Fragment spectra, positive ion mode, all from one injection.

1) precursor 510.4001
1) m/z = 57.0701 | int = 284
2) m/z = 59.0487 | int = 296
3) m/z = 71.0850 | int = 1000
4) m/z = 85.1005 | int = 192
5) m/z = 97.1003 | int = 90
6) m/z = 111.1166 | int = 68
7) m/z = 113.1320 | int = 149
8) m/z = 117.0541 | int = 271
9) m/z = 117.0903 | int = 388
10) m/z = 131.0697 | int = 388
Ion C26H56NO8+, likely [M+NH4]+ of C26H52O8; structure open. Estimated probability 0.96. Retention 10.7 min.
Peak assignments: m/z 131.0697 C6H11O3+; m/z 117.0903 C6H13O2+; m/z 117.0541 C5H9O3+; m/z 113.1320 C8H17+; m/z 111.1166 C8H15+; m/z 97.1003 C7H13+; m/z 85.1005 C6H13+; m/z 71.0850 C5H11+; m/z 59.0487 C3H7O+; m/z 57.0701 C4H9+

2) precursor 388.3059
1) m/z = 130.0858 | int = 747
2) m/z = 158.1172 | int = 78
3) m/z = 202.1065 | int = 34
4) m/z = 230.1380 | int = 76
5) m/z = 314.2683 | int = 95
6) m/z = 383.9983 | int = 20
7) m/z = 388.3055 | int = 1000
Best ion formula, uncertain: C21H42NO5+. Estimated probability 0.90. Retention 8.5 min.
Peak assignments: m/z 388.3055 C21H42NO5+ (precursor); m/z 314.2683 C18H36NO3+ loss of C3H6O2; m/z 230.1380 C11H20NO4+; m/z 202.1065 C9H16NO4+; m/z 158.1172 C8H16NO2+; m/z 130.0858 C6H12NO2+

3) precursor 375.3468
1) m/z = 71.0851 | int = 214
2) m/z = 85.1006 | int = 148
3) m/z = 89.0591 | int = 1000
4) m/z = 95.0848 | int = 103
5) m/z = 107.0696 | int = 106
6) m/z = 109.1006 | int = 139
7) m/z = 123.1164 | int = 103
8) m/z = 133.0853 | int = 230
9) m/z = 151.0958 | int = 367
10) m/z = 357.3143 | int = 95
Ion C22H47O4+, likely [M+H]+ of C22H46O4; structure open. Estimated probability 0.97. Retention 11.2 min.
Peak assignments: m/z 151.0958 C6H15O4+; m/z 123.1164 C9H15+; m/z 109.1006 C8H13+; m/z 107.0696 C4H11O3+; m/z 95.0848 C7H11+; m/z 85.1006 C6H13+; m/z 71.0851 C5H11+
Ranked candidates for C22H46O4 [M+H]+: 2-[2-(2-hexadecoxyethoxy)ethoxy]ethanol, CCCCCCCCCCCCCCCCOCCOCCOCCO (46%); something else (54%)

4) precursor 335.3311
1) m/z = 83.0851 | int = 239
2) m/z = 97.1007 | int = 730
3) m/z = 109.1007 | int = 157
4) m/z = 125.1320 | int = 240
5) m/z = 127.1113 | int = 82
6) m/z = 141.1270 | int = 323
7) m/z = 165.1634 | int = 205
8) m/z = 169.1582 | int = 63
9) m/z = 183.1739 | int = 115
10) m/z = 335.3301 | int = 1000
Ion formula C23H43O+; adduct and structure open. Estimated probability 0.91. Retention 11.7 min.
Peak assignments: m/z 335.3301 C23H43O+ (precursor); m/z 183.1739 C12H23O+; m/z 169.1582 C11H21O+; m/z 165.1634 C12H21+; m/z 141.1270 C9H17O+; m/z 127.1113 C8H15O+; m/z 125.1320 C9H17+; m/z 109.1007 C8H13+; m/z 97.1007 C7H13+; m/z 83.0851 C6H11+

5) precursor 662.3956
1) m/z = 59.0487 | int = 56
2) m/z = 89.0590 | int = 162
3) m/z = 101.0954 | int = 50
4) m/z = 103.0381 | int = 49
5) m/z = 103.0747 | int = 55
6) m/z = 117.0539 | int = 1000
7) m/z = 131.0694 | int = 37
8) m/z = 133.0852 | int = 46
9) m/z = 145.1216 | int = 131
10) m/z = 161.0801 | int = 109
Ion C29H60NO15+, likely [M+NH4]+ of C29H56O15; structure open. Estimated probability 0.95. Retention 7.2 min.
Peak assignments: m/z 161.0801 C7H13O4+; m/z 145.1216 C8H17O2+; m/z 133.0852 C6H13O3+; m/z 117.0539 C5H9O3+; m/z 103.0747 C5H11O2+; m/z 103.0381 C4H7O3+; m/z 101.0954 C6H13O+; m/z 89.0590 C4H9O2+; m/z 59.0487 C3H7O+

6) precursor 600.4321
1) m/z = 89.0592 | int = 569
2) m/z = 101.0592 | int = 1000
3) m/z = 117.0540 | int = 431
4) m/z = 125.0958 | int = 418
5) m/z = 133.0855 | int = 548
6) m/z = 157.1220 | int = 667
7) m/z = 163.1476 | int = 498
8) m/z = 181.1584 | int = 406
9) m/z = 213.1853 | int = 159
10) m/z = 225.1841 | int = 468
Ion C29H62NO11+, likely [M+NH4]+ of C29H58O11; structure open. Estimated probability 0.93. Retention 8.9 min.
Peak assignments: m/z 225.1841 C14H25O2+; m/z 181.1584 C12H21O+; m/z 163.1476 C12H19+; m/z 157.1220 C9H17O2+; m/z 133.0855 C6H13O3+; m/z 125.0958 C8H13O+; m/z 117.0540 C5H9O3+; m/z 101.0592 C5H9O2+; m/z 89.0592 C4H9O2+
Ranked candidates for C29H58O11 [M+NH4]+: COC(=O)CCCCCCCCCCCOCCOCCOCCOCCOCCOCCOCCOCCO (in silico) (13%); something else (87%)

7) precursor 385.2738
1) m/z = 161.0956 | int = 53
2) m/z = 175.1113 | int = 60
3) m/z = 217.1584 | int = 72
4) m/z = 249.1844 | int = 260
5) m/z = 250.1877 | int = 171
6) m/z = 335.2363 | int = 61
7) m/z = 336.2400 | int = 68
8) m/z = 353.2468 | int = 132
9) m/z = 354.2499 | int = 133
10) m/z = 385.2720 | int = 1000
Ion formula C25H37O3+; adduct and structure open. May be an in-source fragment. Estimated probability 1.00. Retention 10.4 min.
Peak assignments: m/z 385.2720 C25H37O3+ (precursor); m/z 353.2468 C24H33O2+ loss of CH4O; m/z 335.2363 C24H31O+ loss of CH6O2; m/z 249.1844 C16H25O2+; m/z 217.1584 C15H21O+; m/z 175.1113 C12H15O+; m/z 161.0956 C11H13O+

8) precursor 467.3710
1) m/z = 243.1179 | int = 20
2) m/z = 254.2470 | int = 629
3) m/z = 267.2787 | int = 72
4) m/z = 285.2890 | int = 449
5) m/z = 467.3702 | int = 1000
Not annotated. Retention 11.9 min.

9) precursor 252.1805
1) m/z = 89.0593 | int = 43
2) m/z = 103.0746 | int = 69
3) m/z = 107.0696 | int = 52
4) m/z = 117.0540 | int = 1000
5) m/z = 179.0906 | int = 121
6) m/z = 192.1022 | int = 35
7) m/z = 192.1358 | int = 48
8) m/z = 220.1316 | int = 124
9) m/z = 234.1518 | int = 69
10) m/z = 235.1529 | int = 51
Ion C11H26NO5+, likely [M+NH4]+ of C11H22O5; structure open. Class: Carboxylic acids and derivatives. Estimated probability 0.95. Retention 6.3 min.
Peak assignments: m/z 235.1529 C11H23O5+ loss of NH3; m/z 179.0906 C7H15O5+ loss of C4H11N; m/z 117.0540 C5H9O3+; m/z 107.0696 C4H11O3+; m/z 103.0746 C5H11O2+; m/z 89.0593 C4H9O2+
Ranked candidates for C11H22O5 [M+NH4]+: methyl 2-[2-(2-butoxyethoxy)ethoxy]acetate, CCCCOCCOCCOCC(=O)OC (47%); CCCCOCCOCCOC(=O)COC (in silico) (3%); something else (50%)

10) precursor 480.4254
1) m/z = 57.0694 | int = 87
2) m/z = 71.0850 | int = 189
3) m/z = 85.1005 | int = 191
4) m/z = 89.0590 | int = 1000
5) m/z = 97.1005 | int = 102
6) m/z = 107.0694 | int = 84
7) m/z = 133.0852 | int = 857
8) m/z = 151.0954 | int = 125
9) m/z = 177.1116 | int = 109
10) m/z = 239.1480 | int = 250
Ion C26H58NO6+, likely [M+NH4]+ of C26H54O6; structure open. Class: Organooxygen compounds. Estimated probability 0.97. Retention 11.2 min.
Peak assignments: m/z 239.1480 C10H23O6+; m/z 151.0954 C6H15O4+; m/z 107.0694 C4H11O3+; m/z 97.1005 C7H13+; m/z 85.1005 C6H13+; m/z 71.0850 C5H11+; m/z 57.0694 C4H9+
Ranked candidates for C26H54O6 [M+NH4]+: 2-[2-[2-[2-(2-hexadecoxyethoxy)ethoxy]ethoxy]ethoxy]ethanol, CCCCCCCCCCCCCCCCOCCOCCOCCOCCOCCO (48%); something else (52%)

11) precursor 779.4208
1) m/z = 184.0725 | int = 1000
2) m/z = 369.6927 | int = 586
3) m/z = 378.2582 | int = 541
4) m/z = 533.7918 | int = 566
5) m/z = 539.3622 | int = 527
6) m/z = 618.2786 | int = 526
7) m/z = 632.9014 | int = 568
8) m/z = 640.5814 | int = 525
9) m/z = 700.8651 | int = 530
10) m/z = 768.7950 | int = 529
No annotation. Retention 11.9 min.

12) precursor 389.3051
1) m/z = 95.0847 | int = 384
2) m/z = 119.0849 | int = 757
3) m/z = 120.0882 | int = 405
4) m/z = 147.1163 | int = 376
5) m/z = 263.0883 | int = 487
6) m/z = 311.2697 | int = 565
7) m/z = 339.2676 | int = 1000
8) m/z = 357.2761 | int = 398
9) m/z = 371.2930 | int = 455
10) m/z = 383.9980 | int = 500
Ion formula C25H41O3+; adduct and structure open. Class: Steroids and steroid derivatives. Estimated probability 1.00. Retention 9.8 min.
Peak assignments: m/z 371.2930 C25H39O2+ loss of H2O; m/z 339.2676 C24H35O+ loss of CH6O2; m/z 147.1163 C11H15+; m/z 119.0849 C9H11+; m/z 95.0847 C7H11+
Ranked candidates: BIDD:PXR0105, COC(=O)CCC(C)C1CCC2C3CCC4CC(=O)CCC4(C)C3CCC12C as [M+H]+ (14%); COC(=O)CCC(C)C1CCC2C3CC=C4CC(O)CCC4(C)C3CCC12C as [M+H]+ (5%); COC(=O)CCC(C)C1CCC2C3CCC4CCCCC4(C)C3CC(=O)C12C as [M+H]+ (3%); Methyl Deoxycholate, COC(=O)CCC(C)C1CCC2C3CCC4CC(O)CCC4(C)C3CC(O)C12C as [M+H-H2O]+ (3%); something else (75%)

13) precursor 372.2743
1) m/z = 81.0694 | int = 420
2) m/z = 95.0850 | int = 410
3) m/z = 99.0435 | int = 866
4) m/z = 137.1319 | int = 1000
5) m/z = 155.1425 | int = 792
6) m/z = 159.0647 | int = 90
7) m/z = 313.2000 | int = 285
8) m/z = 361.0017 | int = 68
No confident match or formula. Retention 7.5 min.

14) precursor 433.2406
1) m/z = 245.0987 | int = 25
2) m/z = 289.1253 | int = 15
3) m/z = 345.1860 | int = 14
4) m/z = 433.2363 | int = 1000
Ion C19H38NaO9+, likely [M+Na]+ of C19H38O9; structure open. This ion alone may not settle the call. Estimated probability 0.91. Retention 6.8 min.
Peak assignments: m/z 433.2363 C19H38NaO9+ (precursor); m/z 345.1860 C15H30NaO7+ loss of C4H8O2; m/z 289.1253 C11H22NaO7+; m/z 245.0987 C9H18NaO6+

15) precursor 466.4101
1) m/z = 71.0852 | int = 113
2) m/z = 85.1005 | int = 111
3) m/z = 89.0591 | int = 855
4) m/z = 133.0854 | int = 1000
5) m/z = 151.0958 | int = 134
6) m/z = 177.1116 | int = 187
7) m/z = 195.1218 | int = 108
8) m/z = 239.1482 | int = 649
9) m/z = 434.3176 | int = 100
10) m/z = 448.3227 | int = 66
Ion C25H56NO6+, likely [M+NH4]+ of C25H52O6; structure open. Class: Organooxygen compounds. Estimated probability 0.94. Retention 10.9 min.
Peak assignments: m/z 239.1482 C10H23O6+; m/z 195.1218 C8H19O5+; m/z 151.0958 C6H15O4+; m/z 85.1005 C6H13+; m/z 71.0852 C5H11+
Ranked candidates for C25H52O6 [M+NH4]+: CCCCCCCCCCCCCCCOCCOCCOCCOCCOCCO (53%); something else (47%)

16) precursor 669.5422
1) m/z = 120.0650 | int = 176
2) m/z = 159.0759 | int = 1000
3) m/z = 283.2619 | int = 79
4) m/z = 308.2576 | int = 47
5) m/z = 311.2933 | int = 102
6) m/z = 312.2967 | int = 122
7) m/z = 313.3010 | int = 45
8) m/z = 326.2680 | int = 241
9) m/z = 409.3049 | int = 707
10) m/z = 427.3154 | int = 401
Ion C38H73N2O7+, likely [M+H]+ of C38H72N2O7; structure open. Class: Carboxylic acids and derivatives. Estimated probability 0.96. Retention 13.3 min.
Peak assignments: m/z 427.3154 C23H43N2O5+; m/z 409.3049 C23H41N2O4+; m/z 326.2680 C19H36NO3+; m/z 311.2933 C20H39O2+; m/z 308.2576 C19H34NO2+; m/z 283.2619 C18H35O2+; m/z 159.0759 C6H11N2O3+; m/z 120.0650 C4H10NO3+
Ranked candidates for C38H72N2O7 [M+H]+: CC(C)CCCCCCCCCCCC(=O)OC(CCCCCCCCCCCC(C)C)CC(=O)NCC(=O)NC(C(=O)O)C(C)O (30%); something else (70%)

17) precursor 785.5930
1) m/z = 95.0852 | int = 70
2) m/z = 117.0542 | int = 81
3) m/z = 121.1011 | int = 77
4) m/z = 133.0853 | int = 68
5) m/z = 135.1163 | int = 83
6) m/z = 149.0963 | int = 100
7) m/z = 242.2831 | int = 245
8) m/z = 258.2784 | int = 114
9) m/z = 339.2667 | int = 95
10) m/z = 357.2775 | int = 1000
Ion formula C48H81O8+; adduct and structure open. Estimated probability 0.91. Retention 8.9 min.
Peak assignments: m/z 357.2775 C24H37O2+; m/z 339.2667 C24H35O+; m/z 149.0963 C10H13O+; m/z 135.1163 C10H15+; m/z 121.1011 C9H13+; m/z 117.0542 C5H9O3+; m/z 95.0852 C7H11+

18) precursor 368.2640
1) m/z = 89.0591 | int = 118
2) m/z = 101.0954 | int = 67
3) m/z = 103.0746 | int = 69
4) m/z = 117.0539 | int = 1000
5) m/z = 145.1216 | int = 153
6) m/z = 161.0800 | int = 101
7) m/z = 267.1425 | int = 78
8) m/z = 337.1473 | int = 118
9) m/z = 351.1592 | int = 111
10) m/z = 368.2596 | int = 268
Ion C17H38NO7+, likely [M+NH4]+ of C17H34O7; structure open. Estimated probability 0.97. Retention 6.5 min.
Peak assignments: m/z 368.2596 C17H38NO7+ (precursor); m/z 267.1425 C11H23O7+; m/z 161.0800 C7H13O4+; m/z 145.1216 C8H17O2+; m/z 117.0539 C5H9O3+; m/z 103.0746 C5H11O2+; m/z 101.0954 C6H13O+; m/z 89.0591 C4H9O2+
Ranked candidates for C17H34O7 [M+NH4]+: CCCCOCCOCCOCCOCCOCCC(=O)OCC (32%); CCCCCCOCCOCCOCCOCCOCC(=O)OC (20%); something else (48%)

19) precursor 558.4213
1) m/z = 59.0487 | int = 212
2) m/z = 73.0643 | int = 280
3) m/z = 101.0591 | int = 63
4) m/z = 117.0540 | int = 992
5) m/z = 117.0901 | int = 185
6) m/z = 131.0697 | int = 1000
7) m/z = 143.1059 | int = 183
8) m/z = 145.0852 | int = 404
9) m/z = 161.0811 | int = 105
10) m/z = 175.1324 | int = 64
Ion C27H60NO10+, likely [M+NH4]+ of C27H56O10; structure open. Class: Organooxygen compounds. Estimated probability 0.94. Retention 7.7 min.
Peak assignments: m/z 175.1324 C9H19O3+; m/z 145.0852 C7H13O3+; m/z 143.1059 C8H15O2+; m/z 131.0697 C6H11O3+; m/z 117.0901 C6H13O2+; m/z 117.0540 C5H9O3+; m/z 101.0591 C5H9O2+; m/z 73.0643 C4H9O+; m/z 59.0487 C3H7O+
Ranked candidates for C27H56O10 [M+NH4]+: PPG (9), CC(O)COC(C)COC(C)COC(C)COC(C)COC(C)COC(C)COC(C)COC(C)CO (18%); something else (82%)

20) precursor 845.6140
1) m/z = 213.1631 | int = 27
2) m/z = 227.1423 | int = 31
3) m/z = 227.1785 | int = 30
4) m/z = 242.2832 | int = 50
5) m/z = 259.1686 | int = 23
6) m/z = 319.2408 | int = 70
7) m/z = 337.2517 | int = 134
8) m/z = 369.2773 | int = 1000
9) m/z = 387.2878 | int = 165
Ion formula C50H85O10+; adduct and structure open. Class: Steroids and steroid derivatives. Estimated probability 1.00. Retention 8.8 min.
Peak assignments: m/z 387.2878 C25H39O3+; m/z 369.2773 C25H37O2+; m/z 337.2517 C24H33O+; m/z 319.2408 C24H31+
Ranked candidates for C25H42O5 [2M+H]+: Cholic Acid, Methyl Ester, COC(=O)CCC(C)C1CCC2C3C(O)CC4CC(O)CCC4(C)C3CC(O)C12C (30%); something else (70%)

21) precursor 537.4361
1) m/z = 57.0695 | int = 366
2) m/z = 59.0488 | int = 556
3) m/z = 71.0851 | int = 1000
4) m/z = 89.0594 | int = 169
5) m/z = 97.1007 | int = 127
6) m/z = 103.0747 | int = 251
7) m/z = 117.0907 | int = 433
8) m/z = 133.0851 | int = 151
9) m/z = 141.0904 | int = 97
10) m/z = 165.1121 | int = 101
Ion C29H61O8+, likely [M+H]+ of C29H60O8; structure open. Class: Organooxygen compounds. Estimated probability 0.84. Retention 10.8 min.
Peak assignments: m/z 165.1121 C7H17O4+; m/z 141.0904 C8H13O2+; m/z 117.0907 C6H13O2+; m/z 103.0747 C5H11O2+; m/z 97.1007 C7H13+; m/z 71.0851 C5H11+; m/z 59.0488 C3H7O+; m/z 57.0695 C4H9+
Ranked candidates for C29H60O8 [M+H]+: CCCCCCCCOCC(C)OCC(C)OCC(C)OCC(C)OCC(C)OCC(C)OCC(C)O (in silico) (16%); something else (84%)

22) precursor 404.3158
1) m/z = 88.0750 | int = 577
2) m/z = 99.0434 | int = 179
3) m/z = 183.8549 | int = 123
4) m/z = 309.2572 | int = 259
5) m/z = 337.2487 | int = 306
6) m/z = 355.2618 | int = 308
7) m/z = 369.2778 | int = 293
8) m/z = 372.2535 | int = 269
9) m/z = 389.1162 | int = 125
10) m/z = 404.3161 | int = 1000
Ion formula C25H42NO3+; adduct and structure open. Estimated probability 0.91. Retention 7.6 min.
Peak assignments: m/z 404.3161 C25H42NO3+ (precursor); m/z 369.2778 C25H37O2+ loss of H2O + NH3; m/z 355.2618 C24H35O2+ loss of CH7NO; m/z 309.2572 C23H33+ loss of C2H9NO3; m/z 99.0434 C5H7O2+; m/z 88.0750 C4H10NO+

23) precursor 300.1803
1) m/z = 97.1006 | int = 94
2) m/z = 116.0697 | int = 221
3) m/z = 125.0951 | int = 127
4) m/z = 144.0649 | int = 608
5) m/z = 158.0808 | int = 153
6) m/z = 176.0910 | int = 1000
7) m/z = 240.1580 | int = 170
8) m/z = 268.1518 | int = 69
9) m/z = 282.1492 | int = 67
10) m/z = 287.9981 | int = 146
Ion formula C15H26NO5+; adduct and structure open. Class: Carboxylic acids and derivatives. Estimated probability 0.99. Retention 7.3 min.
Peak assignments: m/z 240.1580 C13H22NO3+ loss of C2H4O2; m/z 176.0910 C7H14NO4+; m/z 158.0808 C7H12NO3+; m/z 144.0649 C6H10NO3+; m/z 125.0951 C8H13O+; m/z 116.0697 C5H10NO2+; m/z 97.1006 C7H13+

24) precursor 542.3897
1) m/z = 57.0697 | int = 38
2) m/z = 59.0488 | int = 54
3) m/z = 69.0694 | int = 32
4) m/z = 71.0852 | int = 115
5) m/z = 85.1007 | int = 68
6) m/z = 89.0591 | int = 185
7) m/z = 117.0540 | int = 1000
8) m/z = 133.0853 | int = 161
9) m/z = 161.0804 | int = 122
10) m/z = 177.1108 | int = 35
Ion C26H56NO10+, likely [M+NH4]+ of C26H52O10; structure open. Estimated probability 0.98. Retention 9.6 min.
Peak assignments: m/z 161.0804 C7H13O4+; m/z 133.0853 C6H13O3+; m/z 117.0540 C5H9O3+; m/z 89.0591 C4H9O2+; m/z 85.1007 C6H13+; m/z 71.0852 C5H11+; m/z 59.0488 C3H7O+
Ranked candidates for C26H52O10 [M+NH4]+: CCCCCCCCCOCCOCCOCCOCCOCCOCCOCCOCC(=O)OC (in silico) (22%); something else (78%)

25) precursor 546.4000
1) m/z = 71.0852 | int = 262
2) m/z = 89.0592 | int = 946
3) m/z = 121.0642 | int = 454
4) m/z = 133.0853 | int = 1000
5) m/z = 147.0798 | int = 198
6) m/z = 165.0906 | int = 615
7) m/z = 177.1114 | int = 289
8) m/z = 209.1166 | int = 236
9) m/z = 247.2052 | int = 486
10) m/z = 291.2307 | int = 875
Ion C29H56NO8+, likely [M+NH4]+ of C29H52O8; structure open. Class: Phenol ethers. Estimated probability 0.96. Retention 9.9 min.
Peak assignments: m/z 291.2307 C19H31O2+; m/z 247.2052 C17H27O+; m/z 209.1166 C12H17O3+; m/z 165.0906 C10H13O2+; m/z 147.0798 C10H11O+; m/z 121.0642 C8H9O+; m/z 71.0852 C5H11+
Ranked candidates for C29H52O8 [M+NH4]+: CCCCCCCCCc1ccc(OCCOCCOCCOCCOCCOCCOCCO)cc1 (49%); CCCCCCC(C)(C)c1ccc(OCCOCCOCCOCCOCCOCCOCCO)cc1 (6%); CCC(C)CCC(CC)c1ccc(OCCOCCOCCOCCOCCOCCOCCO)cc1 (5%); CC(C)CCCCCCc1ccc(OCCOCCOCCOCCOCCOCCOCCO)cc1 (3%); something else (37%)

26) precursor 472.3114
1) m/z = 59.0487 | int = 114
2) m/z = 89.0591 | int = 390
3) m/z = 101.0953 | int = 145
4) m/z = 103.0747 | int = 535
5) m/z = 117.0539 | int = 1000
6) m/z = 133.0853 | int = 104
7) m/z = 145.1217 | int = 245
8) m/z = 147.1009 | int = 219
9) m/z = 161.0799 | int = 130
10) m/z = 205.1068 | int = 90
Ion C21H46NO10+, likely [M+NH4]+ of C21H42O10; structure open. Estimated probability 0.98. Retention 6.8 min.
Peak assignments: m/z 205.1068 C9H17O5+; m/z 161.0799 C7H13O4+; m/z 147.1009 C7H15O3+; m/z 145.1217 C8H17O2+; m/z 133.0853 C6H13O3+; m/z 117.0539 C5H9O3+; m/z 103.0747 C5H11O2+; m/z 101.0953 C6H13O+; m/z 89.0591 C4H9O2+; m/z 59.0487 C3H7O+
Ranked candidates for C21H42O10 [M+NH4]+: CCCCOCCOCCOCCOCCOCCOCCOCCOCC(=O)OC (35%); CCCCOCCOCCOCCOCCOCCOCCOCCOCCC(=O)O (3%); something else (62%)

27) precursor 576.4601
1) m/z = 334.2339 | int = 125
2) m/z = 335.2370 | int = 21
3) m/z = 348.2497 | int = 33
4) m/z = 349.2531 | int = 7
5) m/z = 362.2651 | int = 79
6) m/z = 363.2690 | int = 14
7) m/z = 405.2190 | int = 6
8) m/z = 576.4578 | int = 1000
Ion C33H63NNaO5+, likely [M+Na]+ of C33H63NO5; structure open. Estimated probability 0.97. Retention 13.2 min.
Peak assignments: m/z 576.4578 C33H63NNaO5+ (precursor); m/z 362.2651 C20H37NNaO3+; m/z 348.2497 C19H35NNaO3+; m/z 334.2339 C18H33NNaO3+
Ranked candidates for C33H63NO5 [M+Na]+: NAGly 15:0/16:0, CCCCCCCCCCCCCCC(=O)OC(CCCCCCCC)CCCCCCC(=O)NCC(=O)O (19%); Topostin B-553, CCCCCCCCCCCCCC(CC(=O)NCC(=O)O)OC(=O)CCCCCCCCCCCC(C)C (6%); CC(C)CCCCCCCCCCCC(=O)OC(CCCCCCCCCCC(C)C)CC(=O)NCC(=O)O (3%); something else (72%)

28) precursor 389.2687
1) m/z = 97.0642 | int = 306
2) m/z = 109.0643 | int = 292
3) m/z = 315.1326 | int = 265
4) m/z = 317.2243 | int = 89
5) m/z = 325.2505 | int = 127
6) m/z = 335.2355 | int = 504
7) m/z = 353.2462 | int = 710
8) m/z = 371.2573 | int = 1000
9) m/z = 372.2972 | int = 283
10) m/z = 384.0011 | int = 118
Ion formula C24H37O4+; adduct and structure open. Class: Steroids and steroid derivatives. Estimated probability 1.00. Retention 8.2 min.
Peak assignments: m/z 371.2573 C24H35O3+ loss of H2O; m/z 353.2462 C24H33O2+ loss of 2 H2O; m/z 335.2355 C24H31O+ loss of 3 H2O; m/z 325.2505 C23H33O+ loss of CH2O2 + H2O; m/z 317.2243 C24H29+ loss of H8O4; m/z 109.0643 C7H9O+; m/z 97.0642 C6H9O+

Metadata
Source given for the study: environmental samples
Mass spectrometer: LTQ Orbitrap Elite
Study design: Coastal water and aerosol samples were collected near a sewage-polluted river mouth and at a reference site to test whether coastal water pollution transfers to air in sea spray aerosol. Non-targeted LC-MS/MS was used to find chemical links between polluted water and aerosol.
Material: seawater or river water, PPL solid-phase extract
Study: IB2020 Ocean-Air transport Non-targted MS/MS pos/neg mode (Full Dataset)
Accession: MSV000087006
